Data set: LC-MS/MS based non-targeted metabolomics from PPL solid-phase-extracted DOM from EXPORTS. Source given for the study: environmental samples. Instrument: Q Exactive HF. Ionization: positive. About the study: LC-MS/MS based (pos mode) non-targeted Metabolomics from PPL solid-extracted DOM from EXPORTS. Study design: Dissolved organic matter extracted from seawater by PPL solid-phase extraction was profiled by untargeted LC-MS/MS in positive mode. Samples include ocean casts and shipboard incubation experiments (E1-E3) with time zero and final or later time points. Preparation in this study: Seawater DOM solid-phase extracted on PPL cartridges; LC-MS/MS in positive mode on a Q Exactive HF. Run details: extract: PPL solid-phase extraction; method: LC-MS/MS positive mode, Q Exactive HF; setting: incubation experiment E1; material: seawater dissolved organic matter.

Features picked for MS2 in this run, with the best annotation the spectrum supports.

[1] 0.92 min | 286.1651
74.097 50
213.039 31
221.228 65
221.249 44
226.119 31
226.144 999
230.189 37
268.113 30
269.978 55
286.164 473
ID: Ion formula C14H24NO5+; adduct and structure open. This ion alone may not settle the call. Estimated probability 0.92.
Peaks:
  74.097: C4H12N+
  226.144: C12H20NO3+ (C2H4O2 lost)
  286.164: C14H24NO5+ (precursor)

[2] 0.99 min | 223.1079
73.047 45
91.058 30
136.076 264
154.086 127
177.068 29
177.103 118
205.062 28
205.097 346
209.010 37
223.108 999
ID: C11H15N2O3+; most likely C11H14N2O3 as [M+H]+. No structure assigned. Estimated probability 0.90.
Peaks:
  136.076: C8H10NO+ (C3H5NO2 lost)
  154.086: C8H12NO2+ (C3H3NO lost)
  177.103: C10H13N2O+ (CH2O2 lost)
  205.097: C11H13N2O2+ (H2O lost)
  223.108: C11H15N2O3+ (precursor)

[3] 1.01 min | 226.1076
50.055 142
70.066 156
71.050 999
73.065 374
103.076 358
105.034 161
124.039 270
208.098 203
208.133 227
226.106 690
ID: C11H16NO4+; most likely C11H15NO4 as [M+H]+. No structure assigned. Estimated probability 0.87.
Peaks:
  70.066: C4H8N+ (C7H8O4 lost)
  71.050: C4H7O+ (C7H9NO3 lost)
  73.065: C4H9O+ (C7H7NO3 lost)
  103.076: C5H11O2+ (C6H5NO2 lost)
  105.034: C7H5O+ (C4H11NO3 lost)
  124.039: C6H6NO2+ (C5H10O2 lost)
  208.098: C11H14NO3+ (H2O lost)
  226.106: C11H16NO4+ (precursor)

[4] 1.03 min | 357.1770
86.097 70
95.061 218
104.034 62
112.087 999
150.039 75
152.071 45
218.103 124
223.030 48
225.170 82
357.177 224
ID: C15H25N4O6+; most likely C15H24N4O6 as [M+H]+. No structure assigned. Estimated probability 0.97.
Peaks:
  86.097: C5H12N+
  95.061: C5H7N2+
  104.034: C3H6NO3+
  112.087: C5H10N3+
  152.071: C8H10NO2+
  218.103: C9H16NO5+ (C6H9N3O lost)
  357.177: C15H25N4O6+ (precursor)
Chance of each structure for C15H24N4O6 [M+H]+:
  CCC(C)C(NC(=O)C(O)C(O)C(=O)O)C(=O)NCCc1cnc[nH]1 (in silico) (0.15)
  not listed (0.85)

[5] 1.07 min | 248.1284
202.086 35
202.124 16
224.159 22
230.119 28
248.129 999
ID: Ion formula C14H18NO3+; adduct and structure open. Estimated probability 0.99.
Peaks:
  202.086: C12H12NO2+ (C2H6O lost)
  202.124: C13H16NO+ (CH2O2 lost)
  230.119: C14H16NO2+ (H2O lost)
  248.129: C14H18NO3+ (precursor)

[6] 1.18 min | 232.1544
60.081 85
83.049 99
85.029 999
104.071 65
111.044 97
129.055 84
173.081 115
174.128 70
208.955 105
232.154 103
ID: Lipid: CAR 4:0 (C11H21NO4, [M+H]+).
Peaks:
  60.081: C3H10N+ (C8H12O4 lost)
  83.049: C5H7O+ (C6H15NO3 lost)
  85.029: C4H5O2+ (C7H17NO2 lost)
  104.071: C4H10NO2+ (C7H12O2 lost)
  111.044: C6H7O2+ (C5H15NO2 lost)
  129.055: C6H9O3+ (C5H13NO lost)
  173.081: C8H13O4+ (C3H9N lost)
  232.154: C11H22NO4+ (precursor)

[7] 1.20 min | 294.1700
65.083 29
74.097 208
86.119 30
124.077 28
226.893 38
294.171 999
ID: Ion formula C16H24NO4+; adduct and structure open. Estimated probability 0.97.
Peaks:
  74.097: C4H12N+
  124.077: C7H10NO+ (C9H14O3 lost)
  294.171: C16H24NO4+ (precursor)

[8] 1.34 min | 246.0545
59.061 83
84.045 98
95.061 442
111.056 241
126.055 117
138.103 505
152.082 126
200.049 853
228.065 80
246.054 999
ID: Ion formula C8H12N3O4S+; adduct and structure open. Estimated probability 0.93.
Peaks:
  59.061: C2H7N2+ (C6H5NO4S lost)
  84.045: C4H6NO+ (C4H6N2O3S lost)
  95.061: C5H7N2+ (C3H5NO4S lost)
  111.056: C5H7N2O+ (C3H5NO3S lost)
  126.055: C6H8NO2+ (C2H4N2O2S lost)
  138.103: C7H12N3+ (CO4S lost)
  152.082: C7H10N3O+ (CH2O3S lost)
  200.049: C7H10N3O2S+ (CH2O2 lost)
  246.054: C8H12N3O4S+ (precursor)

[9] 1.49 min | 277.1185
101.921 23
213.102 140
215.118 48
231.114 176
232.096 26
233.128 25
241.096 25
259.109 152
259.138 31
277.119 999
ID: Ion formula C14H17N2O4+; adduct and structure open. Estimated probability 1.00.
Peaks:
  213.102: C13H13N2O+ (CH2O2 + H2O lost)
  215.118: C13H15N2O+ (CH2O3 lost)
  231.114: C13H15N2O2+ (CH2O2 lost)
  233.128: C13H17N2O2+ (CO2 lost)
  259.109: C14H15N2O3+ (H2O lost)
  277.119: C14H17N2O4+ (precursor)

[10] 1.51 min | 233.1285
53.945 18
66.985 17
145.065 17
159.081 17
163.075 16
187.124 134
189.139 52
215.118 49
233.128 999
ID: Ion formula C13H17N2O2+; adduct and structure open. Estimated probability 1.00.
Peaks:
  145.065: C10H9O+ (C3H8N2O lost)
  159.081: C11H11O+ (C2H6N2O lost)
  187.124: C12H15N2+ (CH2O2 lost)
  189.139: C12H17N2+ (CO2 lost)
  215.118: C13H15N2O+ (H2O lost)
  233.128: C13H17N2O2+ (precursor)

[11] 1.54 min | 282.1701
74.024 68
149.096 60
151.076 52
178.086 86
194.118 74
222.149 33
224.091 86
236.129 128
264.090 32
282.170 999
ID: Ion formula C15H24NO4+; adduct and structure open. Estimated probability 1.00.
Peaks:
  74.024: C2H4NO2+
  149.096: C10H13O+ (C5H11NO3 lost)
  151.076: C9H11O2+ (C6H13NO2 lost)
  178.086: C10H12NO2+ (C5H12O2 lost)
  194.118: C11H16NO2+ (C4H8O2 lost)
  222.149: C13H20NO2+ (C2H4O2 lost)
  236.129: C13H18NO3+ (C2H6O lost)
  282.170: C15H24NO4+ (precursor)

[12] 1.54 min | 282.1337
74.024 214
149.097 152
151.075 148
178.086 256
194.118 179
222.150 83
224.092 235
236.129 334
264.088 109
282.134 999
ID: C14H20NO5+; most likely C14H19NO5 as [M+H]+. No structure assigned. Estimated probability 0.91.
Peaks:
  74.024: C2H4NO2+
  149.097: C10H13O+ (C4H7NO4 lost)
  151.075: C9H11O2+ (C5H9NO3 lost)
  178.086: C10H12NO2+ (C4H8O3 lost)
  194.118: C11H16NO2+ (C3H4O3 lost)
  224.092: C11H14NO4+ (C3H6O lost)
  236.129: C13H18NO3+ (CH2O2 lost)
  282.134: C14H20NO5+ (precursor)
Chance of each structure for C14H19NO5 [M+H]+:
  CC(=O)C=CC=C(C)C1CNC(C(=O)O)C1CC(=O)O (in silico) (0.22)
  not listed (0.78)

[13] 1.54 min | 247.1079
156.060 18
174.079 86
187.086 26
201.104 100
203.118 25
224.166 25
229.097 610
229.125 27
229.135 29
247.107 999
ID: C13H15N2O3+; most likely C13H14N2O3 as [M+H]+. No structure assigned. Estimated probability 0.92.
Peaks:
  174.079: C10H10N2O+•
  187.086: C11H11N2O+ (C2H4O2 lost)
  203.118: C12H15N2O+ (CO2 lost)
  229.097: C13H13N2O2+ (H2O lost)
  247.107: C13H15N2O3+ (precursor)

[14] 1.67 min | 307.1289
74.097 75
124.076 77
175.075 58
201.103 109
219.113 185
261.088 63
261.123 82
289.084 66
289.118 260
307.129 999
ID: Ion formula C15H19N2O5+; adduct and structure open. Estimated probability 0.96.
Peaks:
  74.097: C4H12N+
  124.076: C7H10NO+ (C8H9NO4 lost)
  201.103: C12H13N2O+ (C3H6O4 lost)
  219.113: C12H15N2O2+ (C3H4O3 lost)
  261.088: C13H13N2O4+ (C2H6O lost)
  289.118: C15H17N2O4+ (H2O lost)
  307.129: C15H19N2O5+ (precursor)

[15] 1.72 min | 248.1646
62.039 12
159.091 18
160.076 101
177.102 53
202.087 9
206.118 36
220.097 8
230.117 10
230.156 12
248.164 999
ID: Ion formula C15H22NO2+; adduct and structure open. Estimated probability 0.96.
Peaks:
  160.076: C10H10NO+ (C5H12O lost)
  206.118: C12H16NO2+ (C3H6 lost)
  248.164: C15H22NO2+ (precursor)
Chance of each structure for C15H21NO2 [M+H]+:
  Ketobemidone, CCC(=O)C1(c2cccc(O)c2)CCN(C)CC1 (0.18)
  Naxagolide, CCCN1CCOC2c3cc(O)ccc3CCC21 (0.03)
  not listed (0.79)

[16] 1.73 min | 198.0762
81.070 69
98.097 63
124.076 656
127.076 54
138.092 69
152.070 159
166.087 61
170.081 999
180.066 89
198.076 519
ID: Ion formula C9H12NO4+; adduct and structure open. Estimated probability 1.00.
Peaks:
  81.070: C6H9+ (C3H3NO4 lost)
  98.097: C6H12N+ (C3O4 lost)
  124.076: C7H10NO+ (C2H2O3 lost)
  127.076: C7H11O2+ (C2HNO2 lost)
  152.070: C8H10NO2+ (CH2O2 lost)
  170.081: C8H12NO3+ (CO lost)
  180.066: C9H10NO3+ (H2O lost)
  198.076: C9H12NO4+ (precursor)

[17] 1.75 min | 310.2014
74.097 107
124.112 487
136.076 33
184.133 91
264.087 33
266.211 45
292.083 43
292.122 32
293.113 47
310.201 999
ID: Ion formula C17H28NO4+; adduct and structure open. Estimated probability 0.98.
Peaks:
  74.097: C4H12N+
  124.112: C8H14N+ (C9H14O4 lost)
  136.076: C8H10NO+ (C9H18O3 lost)
  184.133: C10H18NO2+ (C7H10O2 lost)
  266.211: C16H28NO2+ (CO2 lost)
  310.201: C17H28NO4+ (precursor)

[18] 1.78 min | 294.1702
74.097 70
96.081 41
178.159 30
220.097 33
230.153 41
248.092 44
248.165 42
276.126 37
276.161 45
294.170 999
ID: Ion formula C16H24NO4+; adduct and structure open. Estimated probability 0.92.
Peaks:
  74.097: C4H12N+
  96.081: C6H10N+ (C10H14O4 lost)
  178.159: C12H20N+ (C4H4O4 lost)
  220.097: C12H14NO3+ (C4H10O lost)
  248.165: C15H22NO2+ (CH2O2 lost)
  276.161: C16H22NO3+ (H2O lost)
  294.170: C16H24NO4+ (precursor)

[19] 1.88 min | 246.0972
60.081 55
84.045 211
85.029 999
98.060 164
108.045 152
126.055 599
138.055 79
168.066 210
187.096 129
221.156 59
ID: Ion formula C10H16NO6+; adduct and structure open. Estimated probability 1.00.
Peaks:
  60.081: C3H10N+ (C7H6O6 lost)
  84.045: C4H6NO+ (C6H10O5 lost)
  85.029: C4H5O2+ (C6H11NO4 lost)
  98.060: C5H8NO+ (C5H8O5 lost)
  108.045: C6H6NO+ (C4H10O5 lost)
  126.055: C6H8NO2+ (C4H8O4 lost)
  138.055: C7H8NO2+ (C3H8O4 lost)
  168.066: C8H10NO3+ (C2H6O3 lost)
  187.096: C9H15O4+ (CHNO2 lost)
Chance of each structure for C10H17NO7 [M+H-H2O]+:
  CC(=O)NC1C(O)OC(COC(C)=O)C(O)C1O (0.10)
  CC(=O)N(C(C)=O)C1C(O)OC(CO)C(O)C1O (0.09)
  CC(=O)NC1C(O)OC(CO)C(OC(C)=O)C1O (0.04)
  not listed (0.77)

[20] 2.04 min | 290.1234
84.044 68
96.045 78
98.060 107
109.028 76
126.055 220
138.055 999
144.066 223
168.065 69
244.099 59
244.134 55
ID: Ion formula C12H20NO7+; adduct and structure open. Class: Organooxygen compounds. Estimated probability 1.00.
Peaks:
  84.044: C4H6NO+
  96.045: C5H6NO+ (C7H14O6 lost)
  98.060: C5H8NO+ (C7H12O6 lost)
  109.028: C6H5O2+ (C6H15NO5 lost)
  126.055: C6H8NO2+ (C6H12O5 lost)
  138.055: C7H8NO2+ (C5H12O5 lost)
  144.066: C6H10NO3+ (C6H10O4 lost)
  168.065: C8H10NO3+ (C4H10O4 lost)
Chance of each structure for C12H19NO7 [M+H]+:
  C=C(C)C(=O)OC1OC(CO)C(O)C(O)C1NC(C)=O (0.13)
  CC(=O)N(C(=O)C1CC1)C1C(O)OC(CO)C(O)C1O (in silico) (0.04)
  C=C(C)C(=O)OCC1OC(O)C(NC(C)=O)C(O)C1O (0.03)
  not listed (0.80)

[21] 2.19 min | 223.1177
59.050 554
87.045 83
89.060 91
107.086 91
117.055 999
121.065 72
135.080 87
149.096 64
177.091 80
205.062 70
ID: C9H19O6+; most likely C9H18O6 as [M+H]+. No structure assigned. Estimated probability 0.92.
Peaks:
  59.050: C3H7O+ (C6H12O5 lost)
  87.045: C4H7O2+ (C5H12O4 lost)
  89.060: C4H9O2+ (C5H10O4 lost)
  107.086: C8H11+ (CH8O6 lost)
  117.055: C5H9O3+ (C4H10O3 lost)
  121.065: C8H9O+ (CH10O5 lost)
Chance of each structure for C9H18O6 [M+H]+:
  methyl 2-[2-[2-(2-hydroxyethoxy)ethoxy]ethoxy]acetate, COC(=O)COCCOCCOCCO (0.22)
  2-[2-(2-hydroxyethoxy)ethoxy]ethyl 2-methoxyacetate, COCC(=O)OCCOCCOCCO (0.12)
  not listed (0.66)

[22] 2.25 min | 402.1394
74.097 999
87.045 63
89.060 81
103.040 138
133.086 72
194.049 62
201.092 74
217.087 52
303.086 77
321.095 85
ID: Ion formula probably C17H24NO10+. This ion alone may not settle the call. Estimated probability 0.76.
Peaks:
  74.097: C4H12N+
  87.045: C4H7O2+
  89.060: C4H9O2+
  103.040: C4H7O3+
  133.086: C6H13O3+
  201.092: C13H13O2+
  217.087: C13H13O3+ (C4H11NO7 lost)
  303.086: C16H15O6+ (CH9NO4 lost)

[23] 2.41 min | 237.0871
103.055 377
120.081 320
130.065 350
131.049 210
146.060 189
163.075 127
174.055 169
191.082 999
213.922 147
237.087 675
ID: C11H13N2O4+; most likely C11H12N2O4 as [M+H]+. No structure assigned. Estimated probability 0.89.
Peaks:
  103.055: C8H7+ (C3H6N2O4 lost)
  120.081: C8H10N+ (C3H3NO4 lost)
  130.065: C9H8N+ (C2H5NO4 lost)
  131.049: C9H7O+ (C2H6N2O3 lost)
  146.060: C9H8NO+ (C2H5NO3 lost)
  163.075: C10H11O2+ (CH2N2O2 lost)
  174.055: C10H8NO2+ (CH5NO2 lost)
  191.082: C10H11N2O2+ (CH2O2 lost)
  237.087: C11H13N2O4+ (precursor)
Chance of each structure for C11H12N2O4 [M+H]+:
  N=C(NC(Cc1ccccc1)C(=O)O)C(=O)O (in silico) (0.06)
  NC(=O)C(=O)NC(Cc1ccccc1)C(=O)O (in silico) (0.05)
  not listed (0.89)

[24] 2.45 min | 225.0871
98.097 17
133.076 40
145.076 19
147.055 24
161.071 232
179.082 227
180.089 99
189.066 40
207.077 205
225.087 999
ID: C10H13N2O4+; most likely C10H12N2O4 as [M+H]+. No structure assigned. Estimated probability 0.91.
Peaks:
  133.076: C8H9N2+ (C2H4O4 lost)
  145.076: C9H9N2+ (CH4O4 lost)
  147.055: C8H7N2O+ (C2H6O3 lost)
  161.071: C9H9N2O+ (CH2O2 + H2O lost)
  179.082: C9H11N2O2+ (CH2O2 lost)
  189.066: C10H9N2O2+ (2 H2O lost)
  207.077: C10H11N2O3+ (H2O lost)
  225.087: C10H13N2O4+ (precursor)
Chance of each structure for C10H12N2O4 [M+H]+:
  3-[5-(2-carboxyethyl)pyrazin-2-yl]propanoic acid, O=C(O)CCc1cnc(CCC(=O)O)cn1 (0.23)
  not listed (0.77)

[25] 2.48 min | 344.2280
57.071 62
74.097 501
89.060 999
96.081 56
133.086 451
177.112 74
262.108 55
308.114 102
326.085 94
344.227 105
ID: Ion formula C14H34NO8+; adduct and structure open. Estimated probability 1.00.
Peaks:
  57.071: C4H9+
  89.060: C4H9O2+
  133.086: C6H13O3+
  177.112: C8H17O4+ (C6H17NO4 lost)
  344.227: C14H34NO8+ (precursor)

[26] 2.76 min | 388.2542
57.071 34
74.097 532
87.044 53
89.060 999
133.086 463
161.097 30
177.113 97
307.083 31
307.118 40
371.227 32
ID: Ion formula C16H38NO9+; adduct and structure open. Estimated probability 0.91.
Peaks:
  87.044: C4H7O2+
  89.060: C4H9O2+
  133.086: C6H13O3+
  177.113: C8H17O4+

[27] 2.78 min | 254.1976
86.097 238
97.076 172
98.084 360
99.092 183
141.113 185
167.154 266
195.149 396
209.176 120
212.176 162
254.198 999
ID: Ion formula probably C12H24N5O+. Estimated probability 0.59.
Peaks:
  86.097: C5H12N+ (C7H12N4O lost)
  97.076: C5H9N2+ (C7H15N3O lost)
  99.092: C5H11N2+ (C7H13N3O lost)
  141.113: C6H13N4+ (C6H11NO lost)
  167.154: C10H19N2+ (C2H5N3O lost)
  195.149: C11H19N2O+ (CH5N3 lost)
  209.176: C11H21N4+ (CH3NO lost)
  212.176: C11H22N3O+ (CH2N2 lost)
  254.198: C12H24N5O+ (precursor)

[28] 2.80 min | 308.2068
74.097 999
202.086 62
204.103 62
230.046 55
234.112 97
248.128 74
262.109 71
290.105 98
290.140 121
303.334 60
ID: Ion formula C14H30NO6+; adduct and structure open. This ion alone may not settle the call. Estimated probability 0.90.
Peaks:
  74.097: C4H12N+

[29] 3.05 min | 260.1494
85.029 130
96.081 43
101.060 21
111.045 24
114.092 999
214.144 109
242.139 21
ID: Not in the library, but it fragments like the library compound (CCCCC(=O)NCCCCCC(=O)O) offset by +43.9898 = +CO2. Likely C12H21NO5, observed as [M+H]+. Reads as a carboxyl group added. The link is tentative.
Peaks:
  85.029: C4H5O2+ (C8H17NO3 lost)
  96.081: C6H10N+ (C6H12O5 lost)
  101.060: C5H9O2+ (C7H13NO3 lost)
  111.045: C6H7O2+ (C6H15NO3 lost)
  114.092: C6H12NO+ (C6H10O4 lost)

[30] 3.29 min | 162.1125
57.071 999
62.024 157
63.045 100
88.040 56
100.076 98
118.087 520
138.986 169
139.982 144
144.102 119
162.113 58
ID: Ion formula C7H16NO3+; adduct and structure open. Class: Carboxylic acids and derivatives. Estimated probability 1.00.
Peaks:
  57.071: C4H9+ (C3H7NO3 lost)
  62.024: CH4NO2+ (C6H12O lost)
  63.045: C2H7O2+ (C5H9NO lost)
  88.040: C3H6NO2+ (C4H10O lost)
  100.076: C5H10NO+ (C2H6O2 lost)
  118.087: C5H12NO2+ (C2H4O lost)
  144.102: C7H14NO2+ (H2O lost)
  162.113: C7H16NO3+ (precursor)

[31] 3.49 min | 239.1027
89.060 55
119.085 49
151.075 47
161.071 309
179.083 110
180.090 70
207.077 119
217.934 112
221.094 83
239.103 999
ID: C11H15N2O4+; most likely C11H14N2O4 as [M+H]+. No structure assigned. Estimated probability 0.94.
Peaks:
  89.060: C4H9O2+ (C7H6N2O2 lost)
  119.085: C9H11+ (C2H4N2O4 lost)
  151.075: C9H11O2+ (C2H4N2O2 lost)
  161.071: C9H9N2O+ (C2H6O3 lost)
  179.083: C9H11N2O2+ (C2H4O2 lost)
  180.090: C9H12N2O2+•
  207.077: C10H11N2O3+ (CH4O lost)
  239.103: C11H15N2O4+ (precursor)
Chance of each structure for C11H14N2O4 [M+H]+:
  3-[5-(3-methoxy-3-oxopropyl)pyrazin-2-yl]propanoic acid, COC(=O)CCc1cnc(CCC(=O)O)cn1 (0.17)
  not listed (0.83)

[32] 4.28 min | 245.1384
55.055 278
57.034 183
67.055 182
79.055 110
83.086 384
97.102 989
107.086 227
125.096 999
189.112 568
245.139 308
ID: Ion formula C12H21O5+; adduct and structure open. Estimated probability 1.00.
Peaks:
  55.055: C4H7+ (C8H14O5 lost)
  57.034: C3H5O+ (C9H16O4 lost)
  67.055: C5H7+ (C7H14O5 lost)
  79.055: C6H7+ (C6H14O5 lost)
  83.086: C6H11+ (C6H10O5 lost)
  97.102: C7H13+ (C5H8O5 lost)
  107.086: C8H11+ (C4H10O5 lost)
  125.096: C8H13O+ (C4H8O4 lost)
  189.112: C9H17O4+ (C3H4O lost)
  245.139: C12H21O5+ (precursor)

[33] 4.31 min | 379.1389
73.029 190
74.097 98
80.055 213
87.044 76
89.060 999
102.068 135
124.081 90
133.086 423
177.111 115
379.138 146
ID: C19H23O8+; most likely C19H22O8 as [M+H]+. No structure assigned. Estimated probability 0.86.
Peaks:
  73.029: C3H5O2+
  87.044: C4H7O2+
  89.060: C4H9O2+
  133.086: C6H13O3+
  379.138: C19H23O8+ (precursor)

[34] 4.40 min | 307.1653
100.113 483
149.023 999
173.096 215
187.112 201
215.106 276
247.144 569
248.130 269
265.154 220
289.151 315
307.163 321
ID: C16H23N2O4+; most likely C16H22N2O4 as [M+H]+. No structure assigned. Estimated probability 0.97.
Peaks:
  100.113: C6H14N+
  149.023: C8H5O3+ (C8H18N2O lost)
  173.096: C12H13O+ (C4H10N2O3 lost)
  187.112: C13H15O+ (C3H8N2O3 lost)
  247.144: C14H19N2O2+ (C2H4O2 lost)
  248.130: C14H18NO3+ (C2H5NO lost)
  307.163: C16H23N2O4+ (precursor)

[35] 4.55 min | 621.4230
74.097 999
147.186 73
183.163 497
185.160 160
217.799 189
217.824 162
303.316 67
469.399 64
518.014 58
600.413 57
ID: No confident match or formula.

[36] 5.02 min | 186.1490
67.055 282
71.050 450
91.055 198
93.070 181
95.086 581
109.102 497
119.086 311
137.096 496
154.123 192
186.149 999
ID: C10H20NO2+; most likely C10H19NO2 as [M+H]+. No structure assigned. Estimated probability 0.89.
Peaks:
  67.055: C5H7+ (C5H13NO2 lost)
  71.050: C4H7O+ (C6H13NO lost)
  91.055: C7H7+ (C3H13NO2 lost)
  93.070: C7H9+ (C3H11NO2 lost)
  95.086: C7H11+ (C3H9NO2 lost)
  109.102: C8H13+ (C2H7NO2 lost)
  119.086: C9H11+ (CH9NO2 lost)
  137.096: C9H13O+ (CH7NO lost)
  154.123: C9H16NO+ (CH4O lost)
  186.149: C10H20NO2+ (precursor)

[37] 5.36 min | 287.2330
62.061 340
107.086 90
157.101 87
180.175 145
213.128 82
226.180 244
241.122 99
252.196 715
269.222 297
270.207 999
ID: C15H31N2O3+; most likely C15H30N2O3 as [M+H]+. No structure assigned. Estimated probability 0.91.
Peaks:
  62.061: C2H8NO+
  107.086: C8H11+ (C7H20N2O3 lost)
  157.101: C12H13+ (C3H18N2O3 lost)
  180.175: C12H22N+ (C3H9NO3 lost)
  252.196: C15H26NO2+ (H2O + NH3 lost)
  269.222: C15H29N2O2+ (H2O lost)
  270.207: C15H28NO3+ (NH3 lost)
Chance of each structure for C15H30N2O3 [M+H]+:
  NC(=O)CCCCCCCCCCCC(=O)NCCO (in silico) (0.13)
  not listed (0.87)

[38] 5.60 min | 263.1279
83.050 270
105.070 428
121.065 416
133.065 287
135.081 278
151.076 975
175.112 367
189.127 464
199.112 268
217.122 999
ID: Ion formula C15H19O4+; adduct and structure open. Estimated probability 1.00.
Peaks:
  83.050: C5H7O+ (C10H12O3 lost)
  105.070: C8H9+ (C7H10O4 lost)
  121.065: C8H9O+ (C7H10O3 lost)
  133.065: C9H9O+ (C6H10O3 lost)
  135.081: C9H11O+ (C6H8O3 lost)
  151.076: C9H11O2+ (C6H8O2 lost)
  175.112: C12H15O+ (C3H4O3 lost)
  189.127: C13H17O+ (C2H2O3 lost)
  199.112: C14H15O+ (CH2O2 + H2O lost)
  217.122: C14H17O2+ (CH2O2 lost)
